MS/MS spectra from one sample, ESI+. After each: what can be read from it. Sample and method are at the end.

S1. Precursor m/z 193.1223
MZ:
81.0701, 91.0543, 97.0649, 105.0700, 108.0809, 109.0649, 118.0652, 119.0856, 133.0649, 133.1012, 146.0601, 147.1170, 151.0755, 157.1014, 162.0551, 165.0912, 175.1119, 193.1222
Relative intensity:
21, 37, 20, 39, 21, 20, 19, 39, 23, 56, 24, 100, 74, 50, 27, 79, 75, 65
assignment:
C6H9+, C7H7+, C6H9O+ loss of C6H8O, C8H9+ loss of C4H8O2, -, C7H9O+ loss of C5H8O, -, C9H11+ loss of C3H6O2, C9H9O+ loss of C3H8O, C10H13+ loss of C2H4O2, -, C11H15+ loss of CH2O2, C9H11O2+ loss of C3H6, C12H13+ loss of 2 H2O, -, C10H13O2+ loss of C2H4, C12H15O+ loss of H2O, C12H17O2+ precursor
Annotation: The ion is C12H17O2+. Retention time: 2.8 min.

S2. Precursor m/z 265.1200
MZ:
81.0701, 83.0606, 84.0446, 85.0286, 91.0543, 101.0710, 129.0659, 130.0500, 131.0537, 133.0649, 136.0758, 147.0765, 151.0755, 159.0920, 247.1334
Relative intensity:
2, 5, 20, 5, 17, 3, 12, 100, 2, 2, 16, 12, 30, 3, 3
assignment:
-, C4H7N2+, C4H6NO+, C4H5O2+, C7H7+ benzyl/tropylium, -, C5H9N2O2+, C5H8NO3+ from *C(CCC(N)=O)C(=O)O, -, -, C8H10NO+ from *NC(=O)Cc1ccccc1, C5H11N2O3+ from *NC(CCC(N)=O)C(=O)O, C9H11O2+, -, -
Annotation: Best structure, with high confidence: Phenylacetylglutamine, NC(=O)CCC(NC(=O)Cc1ccccc1)C(=O)O (C13H16N2O4, [M+H]+). Class: Carboxylic acids and derivatives. Retention time: 2.8 min.
Candidates for C13H16N2O4 [M+H]+, with the chance of each: Phenylacetylglutamine, NC(=O)CCC(NC(=O)Cc1ccccc1)C(=O)O, p=0.94; something else, p=0.06

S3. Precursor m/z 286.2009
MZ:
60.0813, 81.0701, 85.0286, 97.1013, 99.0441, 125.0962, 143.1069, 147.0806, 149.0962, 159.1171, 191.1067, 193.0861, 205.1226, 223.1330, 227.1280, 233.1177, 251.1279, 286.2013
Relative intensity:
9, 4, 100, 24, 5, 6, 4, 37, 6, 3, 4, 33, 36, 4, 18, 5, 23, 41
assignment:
C3H10N+, -, C4H5O2+, C7H13+, C5H7O2+, C8H13O+, C8H15O2+, C10H11O+, C10H13O+, -, C12H15O2+ loss of C3H13NO2, -, C13H17O2+ loss of C2H11NO2, -, C12H19O4+ loss of C3H9N, -, -, C15H28NO4+ precursor
Annotation: [M+H]+ of CAR 8:1, C15H27NO4 (rule-based lipid annotation). Retention time: 2.8 min.

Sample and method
Organism or sample type: Homo sapiens
Acquired on: Q Exactive
Preparation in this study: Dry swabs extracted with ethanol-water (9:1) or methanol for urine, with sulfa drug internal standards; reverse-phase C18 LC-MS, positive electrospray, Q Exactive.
Extract: methanol
Clinical group: healthy
Method: C18 positive ESI, Q Exactive
Material: urine
Project: Amerindians UrbanizationGradient
